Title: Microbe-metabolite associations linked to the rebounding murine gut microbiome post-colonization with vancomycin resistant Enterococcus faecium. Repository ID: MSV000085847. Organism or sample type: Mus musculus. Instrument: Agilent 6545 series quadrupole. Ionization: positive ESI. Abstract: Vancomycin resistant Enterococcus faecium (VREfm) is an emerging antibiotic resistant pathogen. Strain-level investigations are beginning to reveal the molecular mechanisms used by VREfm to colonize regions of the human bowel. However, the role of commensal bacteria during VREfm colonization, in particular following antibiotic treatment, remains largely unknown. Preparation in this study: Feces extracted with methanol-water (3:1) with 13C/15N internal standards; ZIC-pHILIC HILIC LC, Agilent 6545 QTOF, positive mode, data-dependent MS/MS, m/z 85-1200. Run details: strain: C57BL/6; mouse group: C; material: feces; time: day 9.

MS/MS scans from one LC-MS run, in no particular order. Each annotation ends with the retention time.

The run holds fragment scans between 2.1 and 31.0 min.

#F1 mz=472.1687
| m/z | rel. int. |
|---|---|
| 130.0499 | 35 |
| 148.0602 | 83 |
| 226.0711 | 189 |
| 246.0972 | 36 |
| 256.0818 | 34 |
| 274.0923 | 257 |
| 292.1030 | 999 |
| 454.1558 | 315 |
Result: Likely formula C17H29NO14 ([M+H]+, ion C17H30NO14+). Confidence 0.98. Elutes at 18.4 min.
Candidates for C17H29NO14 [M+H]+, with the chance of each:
- O=C(O)CCC(NCC1(O)OCC(O)C(OC2OC(CO)C(O)C(O)C2O)C1O)C(=O)O 0.14
- O=C(O)CCC(NCC1(O)OC(CO)C(OC2OC(CO)C(O)C(O)C2O)C1O)C(=O)O (in silico) 0.05
- none of these 0.81

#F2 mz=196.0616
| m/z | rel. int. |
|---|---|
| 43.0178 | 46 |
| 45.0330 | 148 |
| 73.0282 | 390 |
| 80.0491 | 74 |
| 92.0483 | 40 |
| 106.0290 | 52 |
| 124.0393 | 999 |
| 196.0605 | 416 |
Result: Likely formula C9H10NO4 ([M]+, ion C9H10NO4+). Likely class: Pyridines and derivatives. Confidence 0.79. Elutes at 14.5 min.
Candidates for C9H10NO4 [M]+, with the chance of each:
- O=C(O)CC[n+]1cccc(C(=O)O)c1 (in silico) 0.17
- O=C(O)CC[n+]1ccc(C(=O)O)cc1 (in silico) 0.06
- none of these 0.77

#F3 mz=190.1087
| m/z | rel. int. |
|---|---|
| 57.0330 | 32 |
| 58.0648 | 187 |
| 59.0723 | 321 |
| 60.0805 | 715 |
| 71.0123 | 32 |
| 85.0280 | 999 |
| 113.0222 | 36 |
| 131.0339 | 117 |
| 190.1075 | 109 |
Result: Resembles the [M]+ spectrum of Propionylcarnitine (CCC(=O)OC(CC(=O)O)C[N+](C)(C)C, m/z 218.1387); the precursor differs by -C2H4. That gives C8H16NO4+. Most simply C2H4 fewer (chain two carbons shorter), position undetermined. The scaffold is a hypothesis. Elutes at 14.8 min.

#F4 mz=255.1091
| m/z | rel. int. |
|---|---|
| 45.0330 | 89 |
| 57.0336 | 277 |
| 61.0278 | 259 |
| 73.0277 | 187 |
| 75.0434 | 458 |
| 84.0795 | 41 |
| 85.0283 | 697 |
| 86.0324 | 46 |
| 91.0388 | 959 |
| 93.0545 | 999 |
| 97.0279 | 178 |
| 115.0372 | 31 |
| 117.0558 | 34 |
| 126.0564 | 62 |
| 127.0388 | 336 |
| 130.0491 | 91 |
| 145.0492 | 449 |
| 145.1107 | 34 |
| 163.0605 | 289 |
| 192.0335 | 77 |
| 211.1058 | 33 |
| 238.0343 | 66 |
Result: Likely formula C9H18O8 ([M+H]+, ion C9H19O8+). Confidence 0.96. Elutes at 18.2 min.
Candidates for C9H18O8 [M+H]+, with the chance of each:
- OCC(O)COC1OC(CO)C(O)C(O)C1O 0.52
- 2-(alpha-galactosyl)glycerol, OCC(CO)OC1OC(CO)C(O)C(O)C1O 0.23
- OCC(O)COC1(O)COC(C(O)CO)C1O 0.03
- none of these 0.22

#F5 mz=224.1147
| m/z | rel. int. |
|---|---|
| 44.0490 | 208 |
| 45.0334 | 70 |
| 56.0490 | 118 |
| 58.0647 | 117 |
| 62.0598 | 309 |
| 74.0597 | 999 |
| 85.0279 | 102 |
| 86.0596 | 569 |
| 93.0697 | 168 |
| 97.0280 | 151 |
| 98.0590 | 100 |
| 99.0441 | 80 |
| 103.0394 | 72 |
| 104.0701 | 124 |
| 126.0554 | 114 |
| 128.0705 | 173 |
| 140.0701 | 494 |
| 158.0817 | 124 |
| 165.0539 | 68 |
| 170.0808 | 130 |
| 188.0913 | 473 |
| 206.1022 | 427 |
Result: Likely formula C8H17NO6 ([M+H]+, ion C8H18NO6+). Confidence 0.76. Elutes at 16.8 min.

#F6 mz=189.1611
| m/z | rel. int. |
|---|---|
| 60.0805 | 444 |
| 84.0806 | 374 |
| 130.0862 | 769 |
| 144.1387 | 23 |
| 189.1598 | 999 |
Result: Ion formula C9H21N2O2+; adduct and structure open. Confidence 1.00. Elutes at 23.4 min.

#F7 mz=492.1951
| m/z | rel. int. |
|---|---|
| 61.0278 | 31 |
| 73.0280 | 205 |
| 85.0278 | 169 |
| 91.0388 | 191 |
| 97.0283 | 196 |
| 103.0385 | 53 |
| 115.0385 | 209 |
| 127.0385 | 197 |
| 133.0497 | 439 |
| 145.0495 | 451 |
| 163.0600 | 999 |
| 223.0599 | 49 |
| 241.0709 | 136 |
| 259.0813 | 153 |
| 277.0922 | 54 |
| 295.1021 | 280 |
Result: Likely formula C17H30O15 ([M+NH4]+, ion C17H34NO15+). Confidence 0.99. Elutes at 18.3 min.
Candidates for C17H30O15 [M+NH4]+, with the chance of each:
- OCC1OC(O)C(OC2OC(COC3OCC(O)C(O)C3O)C(O)C(O)C2O)C(O)C1O 0.08
- OCC1OC(OC2C(COC3OCC(O)C(O)C3O)OC(O)C(O)C2O)C(O)C(O)C1O 0.04
- none of these 0.88

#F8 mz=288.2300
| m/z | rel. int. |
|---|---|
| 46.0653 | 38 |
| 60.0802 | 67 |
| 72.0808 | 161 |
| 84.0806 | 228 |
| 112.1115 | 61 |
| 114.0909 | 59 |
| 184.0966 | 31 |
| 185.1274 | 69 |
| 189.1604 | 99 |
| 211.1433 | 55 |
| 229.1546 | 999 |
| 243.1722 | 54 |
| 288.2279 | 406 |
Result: Ion formula C14H30N3O3+; adduct and structure open. Confidence 0.96. Elutes at 21.6 min.

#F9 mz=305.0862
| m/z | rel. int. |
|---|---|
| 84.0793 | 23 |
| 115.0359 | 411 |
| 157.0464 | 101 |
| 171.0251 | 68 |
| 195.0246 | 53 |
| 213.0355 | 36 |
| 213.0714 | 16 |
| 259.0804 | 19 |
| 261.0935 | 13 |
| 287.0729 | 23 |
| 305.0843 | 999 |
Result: Likely formula C10H18O9 ([M+Na]+, ion C10H18NaO9+). Confidence 0.93. Elutes at 15.6 min.

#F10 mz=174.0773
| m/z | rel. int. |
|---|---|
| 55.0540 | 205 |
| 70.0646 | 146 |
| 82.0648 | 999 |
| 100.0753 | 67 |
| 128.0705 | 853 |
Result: Likely formula C7H11NO4 ([M+H]+, ion C7H12NO4+). Confidence 0.87. Elutes at 15.1 min.

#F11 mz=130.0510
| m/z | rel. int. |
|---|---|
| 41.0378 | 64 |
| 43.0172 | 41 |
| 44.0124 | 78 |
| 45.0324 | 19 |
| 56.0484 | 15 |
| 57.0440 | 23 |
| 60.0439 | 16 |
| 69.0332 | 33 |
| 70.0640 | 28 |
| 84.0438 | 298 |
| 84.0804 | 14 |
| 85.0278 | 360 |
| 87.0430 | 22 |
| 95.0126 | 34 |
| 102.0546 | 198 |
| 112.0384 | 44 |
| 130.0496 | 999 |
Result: Ion formula C5H8NO3+; adduct and structure open. Confidence 0.99. Elutes at 13.4 min.

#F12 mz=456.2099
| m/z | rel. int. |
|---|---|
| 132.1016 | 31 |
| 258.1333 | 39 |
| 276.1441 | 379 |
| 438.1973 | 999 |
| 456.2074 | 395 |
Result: Likely formula C18H33NO12 ([M+H]+, ion C18H34NO12+). Confidence 0.95. Elutes at 13.7 min.
Candidates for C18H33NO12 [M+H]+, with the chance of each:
- CC(C)CC(NCC1(O)OCC(O)C(OC2OC(CO)C(O)C(O)C2O)C1O)C(=O)O 0.30
- CC(C)CC(NCC1(O)OC(CO)C(OC2OC(CO)C(O)C(O)C2O)C1O)C(=O)O 0.20
- none of these 0.50

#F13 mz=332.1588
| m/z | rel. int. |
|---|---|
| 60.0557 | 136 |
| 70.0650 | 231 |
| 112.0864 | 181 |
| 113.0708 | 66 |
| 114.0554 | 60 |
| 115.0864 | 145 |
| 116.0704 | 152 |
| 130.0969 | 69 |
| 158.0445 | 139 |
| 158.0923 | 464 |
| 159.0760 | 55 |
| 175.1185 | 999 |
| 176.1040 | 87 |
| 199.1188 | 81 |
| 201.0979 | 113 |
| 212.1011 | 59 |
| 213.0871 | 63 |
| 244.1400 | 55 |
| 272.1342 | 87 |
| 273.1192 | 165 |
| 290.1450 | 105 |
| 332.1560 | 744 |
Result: Likely formula C12H21N5O6 ([M+H]+, ion C12H22N5O6+). Confidence 0.99. Elutes at 17.9 min.

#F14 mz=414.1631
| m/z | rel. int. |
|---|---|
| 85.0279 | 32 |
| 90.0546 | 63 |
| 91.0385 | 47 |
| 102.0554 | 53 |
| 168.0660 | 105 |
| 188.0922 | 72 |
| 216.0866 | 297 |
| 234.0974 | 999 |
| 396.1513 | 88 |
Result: Likely formula C15H27NO12 ([M+H]+, ion C15H28NO12+). Confidence 0.95. Elutes at 17.7 min.

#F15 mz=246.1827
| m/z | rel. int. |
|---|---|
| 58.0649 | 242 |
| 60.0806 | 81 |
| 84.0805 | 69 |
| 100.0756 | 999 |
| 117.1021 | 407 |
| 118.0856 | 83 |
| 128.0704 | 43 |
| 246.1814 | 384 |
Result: Likely formula C11H24N3O3 ([M]+, ion C11H24N3O3+). Confidence 0.71. Elutes at 24.0 min.
Candidates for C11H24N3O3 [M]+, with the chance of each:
- C[N+](C)(C)CC(=O)NCCCCC(N)C(=O)O 0.22
- C[N+](C)(C)CC(=O)NC(CCCCN)C(=O)O (in silico) 0.12
- none of these 0.66

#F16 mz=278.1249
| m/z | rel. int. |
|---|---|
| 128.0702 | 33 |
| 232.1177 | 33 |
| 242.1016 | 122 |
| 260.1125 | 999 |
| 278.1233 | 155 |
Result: Likely formula C11H19NO7 ([M+H]+, ion C11H20NO7+). Confidence 0.99. Elutes at 14.2 min.
Candidates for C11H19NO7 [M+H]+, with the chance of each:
- N-(1-Deoxy-1-fructosyl)proline, O=C(O)C1CCCN1CC1(O)OC(CO)C(O)C1O 0.27
- O=C(O)C1CCCN1CC1(O)OCC(O)C(O)C1O 0.16
- O=C(OCC1OC(O)C(O)C(O)C1O)C1CCCN1 0.04
- O=CC(O)C(O)C(O)C(O)CN1CCCC1C(=O)O (in silico) 0.04
- none of these 0.49

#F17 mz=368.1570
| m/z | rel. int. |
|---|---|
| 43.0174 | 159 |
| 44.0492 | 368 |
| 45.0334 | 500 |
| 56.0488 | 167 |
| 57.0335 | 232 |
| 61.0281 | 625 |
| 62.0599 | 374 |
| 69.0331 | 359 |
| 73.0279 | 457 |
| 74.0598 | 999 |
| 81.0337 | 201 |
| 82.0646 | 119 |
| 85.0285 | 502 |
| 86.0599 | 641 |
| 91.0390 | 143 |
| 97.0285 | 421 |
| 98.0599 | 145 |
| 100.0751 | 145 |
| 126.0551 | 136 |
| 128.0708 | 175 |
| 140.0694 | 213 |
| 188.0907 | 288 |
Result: Ion formula C14H26NO10+; adduct and structure open. Another ion of the same compound would help confirm this. Confidence 0.95. Elutes at 17.8 min.

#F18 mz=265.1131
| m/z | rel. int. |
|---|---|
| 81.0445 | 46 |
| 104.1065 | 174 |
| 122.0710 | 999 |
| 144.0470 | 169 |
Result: Ion formula C12H17N4OS+; adduct and structure open. Likely class: Diazines. Confidence 1.00. Elutes at 23.7 min.

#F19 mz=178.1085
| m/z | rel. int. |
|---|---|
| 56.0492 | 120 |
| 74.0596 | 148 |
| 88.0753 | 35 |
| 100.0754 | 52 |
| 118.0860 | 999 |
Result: Ion formula C7H16NO4+; adduct and structure open. Likely class: Carboxylic acids and derivatives. Confidence 1.00. Elutes at 13.8 min.

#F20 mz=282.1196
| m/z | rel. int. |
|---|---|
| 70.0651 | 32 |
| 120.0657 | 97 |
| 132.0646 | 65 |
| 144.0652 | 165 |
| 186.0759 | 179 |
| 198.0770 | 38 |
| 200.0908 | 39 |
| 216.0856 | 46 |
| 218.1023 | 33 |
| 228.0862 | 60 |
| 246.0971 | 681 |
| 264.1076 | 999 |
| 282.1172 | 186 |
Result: Likely formula C10H19NO8 ([M+H]+, ion C10H20NO8+). Confidence 0.95. Elutes at 15.4 min.
